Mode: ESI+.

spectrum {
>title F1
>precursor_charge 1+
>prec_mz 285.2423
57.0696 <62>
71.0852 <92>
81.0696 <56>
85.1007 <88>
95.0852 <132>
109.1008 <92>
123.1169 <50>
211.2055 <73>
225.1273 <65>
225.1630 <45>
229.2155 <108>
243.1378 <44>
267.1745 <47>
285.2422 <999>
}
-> Composition C17H33O3+; not identified further. Estimated probability 1.00. tR 8.9 min.
Peak formulas, by exact mass: 57.0696 = C4H9+ | 71.0852 = C5H11+ | 81.0696 = C6H9+ | 85.1007 = C6H13+ | 95.0852 = C7H11+ | 109.1008 = C8H13+ | 123.1169 = C9H15+ | 211.2055 = C14H27O+ | 229.2155 = C14H29O2+ | 285.2422 = C17H33O3+ (precursor)

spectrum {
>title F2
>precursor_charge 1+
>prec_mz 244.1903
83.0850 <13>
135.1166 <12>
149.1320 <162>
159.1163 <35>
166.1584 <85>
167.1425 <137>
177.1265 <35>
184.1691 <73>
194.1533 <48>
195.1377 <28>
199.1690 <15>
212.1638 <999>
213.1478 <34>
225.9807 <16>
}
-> C13H26NO3+; most likely C13H25NO3 as [M+H]+. No structure assigned. Class: Fatty Acyls. Estimated probability 0.98. tR 7.2 min.
Peak formulas, by exact mass: 149.1320 = C11H17+ | 166.1584 = C11H20N+ | 167.1425 = C11H19O+ | 184.1691 = C11H22NO+ | 194.1533 = C12H20NO+ | 212.1638 = C12H22NO2+

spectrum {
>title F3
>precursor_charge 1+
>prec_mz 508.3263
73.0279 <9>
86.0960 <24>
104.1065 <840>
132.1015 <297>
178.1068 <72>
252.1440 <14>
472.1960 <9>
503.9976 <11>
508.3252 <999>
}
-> Composition C28H46NO7+; not identified further. Estimated probability 0.93. tR 8.2 min.
Peak formulas, by exact mass: 104.1065 = C5H14NO+ | 132.1015 = C6H14NO2+ | 178.1068 = C7H16NO4+ | 508.3252 = C28H46NO7+ (precursor)

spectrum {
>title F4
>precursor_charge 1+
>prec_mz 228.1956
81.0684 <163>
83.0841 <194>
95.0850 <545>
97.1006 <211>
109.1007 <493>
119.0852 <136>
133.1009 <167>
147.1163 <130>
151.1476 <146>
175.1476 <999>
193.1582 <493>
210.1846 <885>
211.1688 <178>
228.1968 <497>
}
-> Composition C13H26NO2+; not identified further. Estimated probability 1.00. tR 8.2 min.
Peak formulas, by exact mass: 95.0850 = C7H11+ | 97.1006 = C7H13+ | 109.1007 = C8H13+ | 119.0852 = C9H11+ | 133.1009 = C10H13+ | 147.1163 = C11H15+ | 151.1476 = C11H19+ | 175.1476 = C13H19+ | 193.1582 = C13H21O+ | 210.1846 = C13H24NO+ | 211.1688 = C13H23O2+ | 228.1968 = C13H26NO2+ (precursor)

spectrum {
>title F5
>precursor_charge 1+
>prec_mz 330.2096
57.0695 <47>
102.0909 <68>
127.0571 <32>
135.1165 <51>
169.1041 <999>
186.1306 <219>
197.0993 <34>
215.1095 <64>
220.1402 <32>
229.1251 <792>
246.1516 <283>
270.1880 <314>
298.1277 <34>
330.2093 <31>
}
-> C17H32NO3S+; most likely C17H31NO3S as [M+H]+. No structure assigned. Estimated probability 0.92. tR 9.6 min.
Peak formulas, by exact mass: 57.0695 = C4H9+ | 102.0909 = C5H12NO+ | 135.1165 = C10H15+ | 169.1041 = C10H17S+ | 186.1306 = C10H20NS+ | 215.1095 = C11H19O2S+ | 229.1251 = C12H21O2S+ | 246.1516 = C12H24NO2S+ | 270.1880 = C15H28NOS+ | 330.2093 = C17H32NO3S+ (precursor)

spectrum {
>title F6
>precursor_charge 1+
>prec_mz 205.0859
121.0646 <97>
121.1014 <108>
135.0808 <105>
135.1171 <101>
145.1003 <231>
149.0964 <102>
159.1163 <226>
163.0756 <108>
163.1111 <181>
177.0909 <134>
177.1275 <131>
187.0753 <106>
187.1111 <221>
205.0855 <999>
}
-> Composition C12H13O3+; not identified further. Possibly formed in the source. Estimated probability 0.99. tR 9.7 min.
Peak formulas, by exact mass: 121.0646 = C8H9O+ | 121.1014 = C9H13+ | 135.0808 = C9H11O+ | 149.0964 = C10H13O+ | 163.0756 = C10H11O2+ | 177.0909 = C11H13O2+ | 187.0753 = C12H11O2+ | 205.0855 = C12H13O3+ (precursor)

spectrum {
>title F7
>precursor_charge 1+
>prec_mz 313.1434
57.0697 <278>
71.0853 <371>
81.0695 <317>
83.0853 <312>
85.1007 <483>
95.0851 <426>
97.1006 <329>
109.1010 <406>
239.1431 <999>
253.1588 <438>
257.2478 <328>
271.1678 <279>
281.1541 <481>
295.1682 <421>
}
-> Composition C19H21O4+; not identified further. Estimated probability 0.94. tR 9.7 min.
Peak formulas, by exact mass: 57.0697 = C4H9+ | 71.0853 = C5H11+ | 81.0695 = C6H9+ | 83.0853 = C6H11+ | 85.1007 = C6H13+ | 95.0851 = C7H11+ | 97.1006 = C7H13+ | 109.1010 = C8H13+ | 239.1431 = C17H19O+

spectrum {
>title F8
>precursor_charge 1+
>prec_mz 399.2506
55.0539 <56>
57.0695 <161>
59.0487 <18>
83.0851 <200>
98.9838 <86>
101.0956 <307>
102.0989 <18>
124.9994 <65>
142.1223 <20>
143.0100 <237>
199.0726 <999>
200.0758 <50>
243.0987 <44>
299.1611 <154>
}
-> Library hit: Tri(butoxyethyl)phosphate; C18H39O7P; [M+H]+; CCCCOCCOP(=O)(OCCOCCCC)OCCOCCCC. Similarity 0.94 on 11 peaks. tR 9.6 min.
Peak formulas, by exact mass: 57.0695 = C4H9+ | 59.0487 = C3H7O+ | 83.0851 = C6H11+ | 98.9838 = H4O4P+ | 101.0956 = C6H13O+ | 124.9994 = C2H6O4P+ | 143.0100 = C2H8O5P+ | 199.0726 = C6H16O5P+ | 243.0987 = C8H20O6P+ | 299.1611 = C12H28O6P+

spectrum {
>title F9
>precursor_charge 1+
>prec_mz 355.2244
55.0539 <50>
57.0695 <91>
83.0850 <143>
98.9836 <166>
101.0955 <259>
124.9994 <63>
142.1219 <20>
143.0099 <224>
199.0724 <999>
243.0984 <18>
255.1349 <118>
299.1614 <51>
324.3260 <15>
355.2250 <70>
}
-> C16H36O6P+; most likely C16H35O6P as [M+H]+. No structure assigned. Class: Organic phosphoric acids and derivatives. Estimated probability 0.99. tR 9.5 min.
Peak formulas, by exact mass: 55.0539 = C4H7+ | 57.0695 = C4H9+ | 83.0850 = C6H11+ | 98.9836 = H4O4P+ | 101.0955 = C6H13O+ | 124.9994 = C2H6O4P+ | 143.0099 = C2H8O5P+ | 199.0724 = C6H16O5P+ | 255.1349 = C10H24O5P+ | 299.1614 = C12H28O6P+ | 355.2250 = C16H36O6P+ (precursor)
Chance of each structure for C16H35O6P [M+H]+: 0.22 CCCCOCCOP(=O)(OCCCC)OCCOCCCC (in silico) | 0.78 something else

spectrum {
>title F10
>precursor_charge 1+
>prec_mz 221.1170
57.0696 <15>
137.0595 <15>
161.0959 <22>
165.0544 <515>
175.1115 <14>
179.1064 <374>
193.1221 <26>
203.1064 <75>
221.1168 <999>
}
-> Composition C13H17O3+; not identified further. Estimated probability 1.00. tR 9.4 min.
Peak formulas, by exact mass: 161.0959 = C11H13O+ | 165.0544 = C9H9O3+ | 179.1064 = C11H15O2+ | 193.1221 = C12H17O2+ | 203.1064 = C13H15O2+ | 221.1168 = C13H17O3+ (precursor)

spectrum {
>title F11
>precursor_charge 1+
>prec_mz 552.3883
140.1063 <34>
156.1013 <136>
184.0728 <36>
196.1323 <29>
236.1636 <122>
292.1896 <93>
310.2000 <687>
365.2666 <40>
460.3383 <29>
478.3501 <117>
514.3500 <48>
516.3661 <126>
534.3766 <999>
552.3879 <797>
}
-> Tentative composition C31H54NO7+. Estimated probability 0.75. tR 7.8 min.
Peak formulas, by exact mass: 156.1013 = C8H14NO2+ | 236.1636 = C14H22NO2+ | 292.1896 = C17H26NO3+ | 310.2000 = C17H28NO4+ | 365.2666 = C22H37O4+ | 478.3501 = C28H48NO5+ | 516.3661 = C31H50NO5+ | 534.3766 = C31H52NO6+ | 552.3879 = C31H54NO7+ (precursor)

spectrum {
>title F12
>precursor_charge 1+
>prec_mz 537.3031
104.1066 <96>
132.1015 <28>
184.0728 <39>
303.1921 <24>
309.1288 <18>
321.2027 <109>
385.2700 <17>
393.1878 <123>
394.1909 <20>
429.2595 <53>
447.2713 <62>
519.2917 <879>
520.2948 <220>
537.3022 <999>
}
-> C27H46NaO9+; most likely C27H46O9 as [M+Na]+. No structure assigned. Estimated probability 0.97. tR 8.6 min.
Peak formulas, by exact mass: 321.2027 = C17H30NaO4+ | 393.1878 = C19H30NaO7+ | 429.2595 = C24H38NaO5+ | 519.2917 = C27H44NaO8+ | 537.3022 = C27H46NaO9+ (precursor)

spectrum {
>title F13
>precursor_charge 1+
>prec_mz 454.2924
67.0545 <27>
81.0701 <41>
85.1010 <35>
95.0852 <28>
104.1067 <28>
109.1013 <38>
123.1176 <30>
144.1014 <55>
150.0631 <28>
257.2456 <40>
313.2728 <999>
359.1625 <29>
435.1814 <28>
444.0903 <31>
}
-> lysophosphatidylethanolamine; LPE 16:0; C21H44NO7P; [M+H]+. tR 9.1 min.
Peak formulas, by exact mass: 81.0701 = C6H9+ | 144.1014 = C7H14NO2+ | 257.2456 = C16H33O2+ | 313.2728 = C19H37O3+

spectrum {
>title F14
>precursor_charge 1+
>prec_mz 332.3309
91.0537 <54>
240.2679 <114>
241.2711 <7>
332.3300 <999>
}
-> Benzyl-dimethyl-tetradecylammonium, CCCCCCCCCCCCCC[N+](C)(C)Cc1ccccc1 or a close isomer (C23H42N, [M]+). Estimated probability 0.97. tR 9.3 min.
Peak formulas, by exact mass: 91.0537 = C7H7+ | 240.2679 = C16H34N+ | 332.3300 = C23H42N+ (precursor)
Chance of each structure for C23H42N [M]+: 0.97 Benzyl-dimethyl-tetradecylammonium, CCCCCCCCCCCCCC[N+](C)(C)Cc1ccccc1 | 0.03 something else

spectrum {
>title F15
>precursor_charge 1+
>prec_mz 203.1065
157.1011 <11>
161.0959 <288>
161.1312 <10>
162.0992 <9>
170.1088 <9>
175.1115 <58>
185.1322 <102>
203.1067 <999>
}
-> Composition C13H15O2+; not identified further. Estimated probability 1.00. tR 9.4 min.
Peak formulas, by exact mass: 161.0959 = C11H13O+ | 175.1115 = C12H15O+ | 203.1067 = C13H15O2+ (precursor)

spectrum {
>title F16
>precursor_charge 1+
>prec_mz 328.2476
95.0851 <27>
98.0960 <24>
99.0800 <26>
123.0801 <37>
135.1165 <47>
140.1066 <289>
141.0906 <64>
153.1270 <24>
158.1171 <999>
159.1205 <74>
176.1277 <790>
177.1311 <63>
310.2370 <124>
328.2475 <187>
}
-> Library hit: CC(C)CC1NC(=O)CCCCCCCC(C)OC(=O)CC1O; C18H33NO4; [M+H]+. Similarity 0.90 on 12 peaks. tR 7.8 min.
Peak formulas, by exact mass: 123.0801 = C8H11O+ | 135.1165 = C10H15+ | 140.1066 = C8H14NO+ | 158.1171 = C8H16NO2+ | 176.1277 = C8H18NO3+ | 310.2370 = C18H32NO3+ | 328.2475 = C18H34NO4+ (precursor)

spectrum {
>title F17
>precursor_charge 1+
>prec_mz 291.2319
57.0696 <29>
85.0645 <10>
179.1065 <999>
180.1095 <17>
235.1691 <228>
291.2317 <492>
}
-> C19H31O2+; most likely C19H30O2 as [M+H]+. No structure assigned. Estimated probability 0.99. tR 10.2 min.
Peak formulas, by exact mass: 179.1065 = C11H15O2+ | 235.1691 = C15H23O2+ | 291.2317 = C19H31O2+ (precursor)
Chance of each structure for C19H30O2 [M+H]+: 0.10 1-(3,5-ditert-butyl-4-hydroxyphenyl)pentan-1-one, CCCCC(=O)c1cc(C(C)(C)C)c(O)c(C(C)(C)C)c1 | 0.90 something else

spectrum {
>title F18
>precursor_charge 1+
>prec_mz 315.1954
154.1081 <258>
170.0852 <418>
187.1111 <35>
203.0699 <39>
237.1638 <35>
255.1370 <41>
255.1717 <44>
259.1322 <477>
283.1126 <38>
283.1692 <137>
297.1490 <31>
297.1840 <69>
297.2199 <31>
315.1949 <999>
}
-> Composition C20H27O3+; not identified further. Estimated probability 1.00. tR 9.7 min.
Peak formulas, by exact mass: 187.1111 = C13H15O+ | 203.0699 = C12H11O3+ | 237.1638 = C18H21+ | 255.1370 = C17H19O2+ | 259.1322 = C16H19O3+ | 283.1692 = C19H23O2+ | 297.1840 = C20H25O2+ | 315.1949 = C20H27O3+ (precursor)

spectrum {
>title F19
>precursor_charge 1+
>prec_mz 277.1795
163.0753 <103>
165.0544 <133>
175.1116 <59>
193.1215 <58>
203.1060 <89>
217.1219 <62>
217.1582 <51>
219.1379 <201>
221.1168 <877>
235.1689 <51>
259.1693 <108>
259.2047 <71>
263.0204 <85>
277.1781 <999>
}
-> Composition C17H25O3+; not identified further. Estimated probability 1.00. tR 9.5 min.
Peak formulas, by exact mass: 163.0753 = C10H11O2+ | 165.0544 = C9H9O3+ | 175.1116 = C12H15O+ | 193.1215 = C12H17O2+ | 203.1060 = C13H15O2+ | 217.1219 = C14H17O2+ | 217.1582 = C15H21O+ | 219.1379 = C14H19O2+ | 221.1168 = C13H17O3+ | 235.1689 = C15H23O2+ | 259.1693 = C17H23O2+ | 277.1781 = C17H25O3+ (precursor)

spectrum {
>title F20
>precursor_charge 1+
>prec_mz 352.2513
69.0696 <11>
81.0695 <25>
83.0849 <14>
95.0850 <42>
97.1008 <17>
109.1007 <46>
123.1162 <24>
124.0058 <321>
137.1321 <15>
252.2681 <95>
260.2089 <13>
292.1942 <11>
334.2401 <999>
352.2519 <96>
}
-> C17H38NO4S+; most likely C17H37NO4S as [M+H]+. No structure assigned. Class: Organic sulfonic acids and derivatives. Estimated probability 0.99. tR 8.7 min.
Peak formulas, by exact mass: 95.0850 = C7H11+ | 109.1007 = C8H13+ | 124.0058 = C2H6NO3S+ | 252.2681 = C17H34N+ | 334.2401 = C17H36NO3S+ | 352.2519 = C17H38NO4S+ (precursor)
Chance of each structure for C17H37NO4S [M+H]+: 0.30 Capnine, CC(C)CCCCCCCCCCCC(O)C(N)CS(=O)(=O)O | 0.08 CCCCCCCCCCCCCCC(O)C(N)CS(=O)(=O)O (in silico) | 0.62 something else

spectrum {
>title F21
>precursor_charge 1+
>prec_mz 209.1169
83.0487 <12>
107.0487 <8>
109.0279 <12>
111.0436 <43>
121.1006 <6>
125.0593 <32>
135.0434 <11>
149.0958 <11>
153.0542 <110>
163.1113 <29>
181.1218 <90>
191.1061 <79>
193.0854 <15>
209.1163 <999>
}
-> Composition C12H17O3+; not identified further. Estimated probability 1.00. tR 8.1 min.
Peak formulas, by exact mass: 83.0487 = C5H7O+ | 107.0487 = C7H7O+ | 109.0279 = C6H5O2+ | 111.0436 = C6H7O2+ | 121.1006 = C9H13+ | 125.0593 = C7H9O2+ | 135.0434 = C8H7O2+ | 149.0958 = C10H13O+ | 153.0542 = C8H9O3+ | 163.1113 = C11H15O+ | 181.1218 = C11H17O2+ | 191.1061 = C12H15O2+ | 193.0854 = C11H13O3+ | 209.1163 = C12H17O3+ (precursor)

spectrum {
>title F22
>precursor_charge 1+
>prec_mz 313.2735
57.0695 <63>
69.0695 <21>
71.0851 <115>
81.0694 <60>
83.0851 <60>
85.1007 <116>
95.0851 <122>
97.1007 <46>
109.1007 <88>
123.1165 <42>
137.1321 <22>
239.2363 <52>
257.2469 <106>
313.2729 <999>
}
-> Composition C19H37O3+; not identified further. Class: Glycerolipids. Estimated probability 1.00. tR 10.0 min.
Peak formulas, by exact mass: 57.0695 = C4H9+ | 69.0695 = C5H9+ | 71.0851 = C5H11+ | 81.0694 = C6H9+ | 83.0851 = C6H11+ | 85.1007 = C6H13+ | 95.0851 = C7H11+ | 97.1007 = C7H13+ | 109.1007 = C8H13+ | 123.1165 = C9H15+ | 137.1321 = C10H17+ | 239.2363 = C16H31O+ | 257.2469 = C16H33O2+ | 313.2729 = C19H37O3+ (precursor)

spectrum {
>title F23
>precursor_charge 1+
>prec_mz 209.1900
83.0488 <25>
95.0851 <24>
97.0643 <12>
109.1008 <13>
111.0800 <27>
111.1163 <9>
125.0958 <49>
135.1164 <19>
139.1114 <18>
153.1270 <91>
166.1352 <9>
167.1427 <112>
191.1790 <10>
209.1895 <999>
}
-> Composition C14H25O+; not identified further. Estimated probability 1.00. tR 9.5 min.
Peak formulas, by exact mass: 83.0488 = C5H7O+ | 95.0851 = C7H11+ | 97.0643 = C6H9O+ | 109.1008 = C8H13+ | 111.0800 = C7H11O+ | 111.1163 = C8H15+ | 125.0958 = C8H13O+ | 135.1164 = C10H15+ | 139.1114 = C9H15O+ | 153.1270 = C10H17O+ | 167.1427 = C11H19O+ | 191.1790 = C14H23+ | 209.1895 = C14H25O+ (precursor)

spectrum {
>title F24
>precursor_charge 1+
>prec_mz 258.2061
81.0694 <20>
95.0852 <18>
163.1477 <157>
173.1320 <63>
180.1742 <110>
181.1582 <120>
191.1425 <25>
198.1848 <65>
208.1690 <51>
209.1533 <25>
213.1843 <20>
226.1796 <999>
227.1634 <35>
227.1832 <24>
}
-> Composition C14H28NO3+; not identified further. Estimated probability 1.00. tR 7.9 min.
Peak formulas, by exact mass: 163.1477 = C12H19+ | 173.1320 = C13H17+ | 180.1742 = C12H22N+ | 181.1582 = C12H21O+ | 198.1848 = C12H24NO+ | 208.1690 = C13H22NO+ | 226.1796 = C13H24NO2+

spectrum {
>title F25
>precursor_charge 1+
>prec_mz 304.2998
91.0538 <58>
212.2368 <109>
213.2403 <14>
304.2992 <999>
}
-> Benzododecinium, CCCCCCCCCCCC[N+](C)(C)Cc1ccccc1 or a close isomer (C21H38N, [M]+). Class: Benzene and substituted derivatives. Estimated probability 0.96. tR 8.8 min.
Peak formulas, by exact mass: 91.0538 = C7H7+ | 212.2368 = C14H30N+ | 304.2992 = C21H38N+ (precursor)
Chance of each structure for C21H38N [M]+: 0.96 Benzododecinium, CCCCCCCCCCCC[N+](C)(C)Cc1ccccc1 | 0.04 something else

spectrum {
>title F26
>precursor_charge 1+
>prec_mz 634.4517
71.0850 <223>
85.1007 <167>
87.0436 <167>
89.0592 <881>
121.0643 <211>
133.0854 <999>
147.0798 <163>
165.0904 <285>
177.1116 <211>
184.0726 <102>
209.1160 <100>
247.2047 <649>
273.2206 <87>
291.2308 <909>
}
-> [M+NH4]+, C33H60O10, CCCCCCCCCc1ccc(OCCOCCOCCOCCOCCOCCOCCOCCOCCO)cc1, Nonoxynol-9 [level 2]. tR 9.9 min.
Peak formulas, by exact mass: 71.0850 = C5H11+ | 85.1007 = C6H13+ | 87.0436 = C4H7O2+ | 89.0592 = C4H9O2+ | 121.0643 = C8H9O+ | 133.0854 = C6H13O3+ | 147.0798 = C10H11O+ | 165.0904 = C10H13O2+ | 177.1116 = C8H17O4+ | 209.1160 = C12H17O3+ | 247.2047 = C17H27O+ | 273.2206 = C19H29O+ | 291.2308 = C19H31O2+

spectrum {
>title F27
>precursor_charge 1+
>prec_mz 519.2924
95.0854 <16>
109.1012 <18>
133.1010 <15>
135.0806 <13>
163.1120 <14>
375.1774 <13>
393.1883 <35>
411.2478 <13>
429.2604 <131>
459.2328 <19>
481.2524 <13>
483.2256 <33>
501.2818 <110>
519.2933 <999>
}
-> C27H44NaO8+; most likely C27H44O8 as [M+Na]+. No structure assigned. Estimated probability 0.94. tR 9.4 min.
Peak formulas, by exact mass: 95.0854 = C7H11+ | 109.1012 = C8H13+ | 133.1010 = C10H13+ | 135.0806 = C9H11O+ | 163.1120 = C11H15O+ | 375.1774 = C19H28NaO6+ | 411.2478 = C24H36NaO4+ | 429.2604 = C24H38NaO5+ | 459.2328 = C24H36NaO7+ | 501.2818 = C27H42NaO7+ | 519.2933 = C27H44NaO8+ (precursor)
Chance of each structure for C27H44O8 [M+Na]+: 0.04 CC1CCC2(OC1)OC1CC3C4C(O)C(O)C5(O)C(O)C(O)CC(O)C5(C)C4CCC3(C)C1C2C (in silico) | 0.04 CC1CCC2(OC1)OC1CC3C4CCC5(O)C(O)C(O)C(O)C(O)C5(C)C4CCC3(C)C1(O)C2C (in silico) | 0.04 CC(C)(O)CCC(O)C(C)(O)C1CCC2(O)C3=CC(=O)C4(O)CC(O)C(O)CC4(C)C3CCC12C | 0.04 Turkesterone, CC(C)(O)CCC(O)C(C)(O)C1CCC2(O)C3=CC(=O)C4CC(O)C(O)CC4(C)C3C(O)CC12C | 0.03 CC1CCC2(OC1)OC1CC3C4C(O)C(O)C5(O)CC(O)C(O)C(O)C5(C)C4CCC3(C)C1C2C (in silico) | 0.81 something else

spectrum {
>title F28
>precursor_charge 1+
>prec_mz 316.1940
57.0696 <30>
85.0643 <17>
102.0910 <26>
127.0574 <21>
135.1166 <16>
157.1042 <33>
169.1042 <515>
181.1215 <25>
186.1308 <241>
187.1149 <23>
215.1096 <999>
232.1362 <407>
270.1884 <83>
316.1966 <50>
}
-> C16H30NO3S+; most likely C16H29NO3S as [M+H]+. No structure assigned. Estimated probability 0.93. tR 8.8 min.
Peak formulas, by exact mass: 169.1042 = C10H17S+ | 186.1308 = C10H20NS+ | 215.1096 = C11H19O2S+ | 232.1362 = C11H22NO2S+ | 270.1884 = C15H28NOS+ | 316.1966 = C16H30NO3S+ (precursor)

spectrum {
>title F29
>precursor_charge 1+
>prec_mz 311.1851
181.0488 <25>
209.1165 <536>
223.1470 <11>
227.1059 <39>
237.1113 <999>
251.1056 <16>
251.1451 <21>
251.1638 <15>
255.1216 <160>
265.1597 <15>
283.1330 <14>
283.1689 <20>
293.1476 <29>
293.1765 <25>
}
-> Tentative composition C17H27O5+. Estimated probability 0.83. tR 8.1 min.
Peak formulas, by exact mass: 209.1165 = C12H17O3+ | 237.1113 = C13H17O4+ | 255.1216 = C13H19O5+

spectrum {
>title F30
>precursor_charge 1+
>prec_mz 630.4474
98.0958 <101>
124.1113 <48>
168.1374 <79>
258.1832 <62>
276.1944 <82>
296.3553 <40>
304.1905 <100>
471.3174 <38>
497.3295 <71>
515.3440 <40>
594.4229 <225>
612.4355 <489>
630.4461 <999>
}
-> Composition C36H60N3O6+; not identified further. Estimated probability 0.93. tR 7.5 min.
Peak formulas, by exact mass: 98.0958 = C6H12N+ | 124.1113 = C8H14N+ | 168.1374 = C10H18NO+ | 276.1944 = C17H26NO2+ | 304.1905 = C18H26NO3+ | 594.4229 = C36H56N3O4+ | 612.4355 = C36H58N3O5+ | 630.4461 = C36H60N3O6+ (precursor)

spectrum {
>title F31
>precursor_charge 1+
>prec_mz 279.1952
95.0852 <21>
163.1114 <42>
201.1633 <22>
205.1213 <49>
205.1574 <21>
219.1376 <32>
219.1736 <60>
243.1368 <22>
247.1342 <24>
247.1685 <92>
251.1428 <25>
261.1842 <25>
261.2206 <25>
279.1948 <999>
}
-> Composition C17H27O3+; not identified further. Estimated probability 0.99. tR 9.2 min.
Peak formulas, by exact mass: 95.0852 = C7H11+ | 163.1114 = C11H15O+ | 201.1633 = C15H21+ | 205.1213 = C13H17O2+ | 205.1574 = C14H21O+ | 219.1376 = C14H19O2+ | 219.1736 = C15H23O+ | 247.1685 = C16H23O2+ | 261.1842 = C17H25O2+ | 279.1948 = C17H27O3+ (precursor)

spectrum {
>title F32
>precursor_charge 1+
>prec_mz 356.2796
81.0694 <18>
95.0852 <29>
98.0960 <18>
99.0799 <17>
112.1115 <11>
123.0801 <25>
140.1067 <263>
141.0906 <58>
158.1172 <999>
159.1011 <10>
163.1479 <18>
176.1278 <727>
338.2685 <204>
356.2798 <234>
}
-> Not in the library, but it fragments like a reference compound (CC(C)CC1NC(=O)CCCCCCCC(C)OC(=O)CC1O) offset by +28.0313 = +C2H4. That gives C20H37NO4 ([M+H]+). The link is tentative. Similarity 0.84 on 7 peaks. tR 8.9 min.
Peak formulas, by exact mass: 112.1115 = C7H14N+ | 123.0801 = C8H11O+ | 140.1067 = C8H14NO+ | 158.1172 = C8H16NO2+ | 163.1479 = C12H19+ | 176.1278 = C8H18NO3+ | 338.2685 = C20H36NO3+ | 356.2798 = C20H38NO4+ (precursor)

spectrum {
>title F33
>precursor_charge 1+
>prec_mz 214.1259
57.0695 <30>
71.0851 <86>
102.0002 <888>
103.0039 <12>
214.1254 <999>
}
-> Octhilinone, CCCCCCCCn1sccc1=O; C11H19NOS, [M+H]+. No standard was run. Estimated probability 0.97. tR 8.3 min.
Peak formulas, by exact mass: 71.0851 = C5H11+ | 102.0002 = C3H4NOS+ | 214.1254 = C11H20NOS+ (precursor)
Chance of each structure for C11H19NOS [M+H]+: 0.97 Octhilinone, CCCCCCCCn1sccc1=O | 0.03 something else

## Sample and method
Source given for the study: environmental samples
Mass spectrometer: LTQ Orbitrap Elite
Study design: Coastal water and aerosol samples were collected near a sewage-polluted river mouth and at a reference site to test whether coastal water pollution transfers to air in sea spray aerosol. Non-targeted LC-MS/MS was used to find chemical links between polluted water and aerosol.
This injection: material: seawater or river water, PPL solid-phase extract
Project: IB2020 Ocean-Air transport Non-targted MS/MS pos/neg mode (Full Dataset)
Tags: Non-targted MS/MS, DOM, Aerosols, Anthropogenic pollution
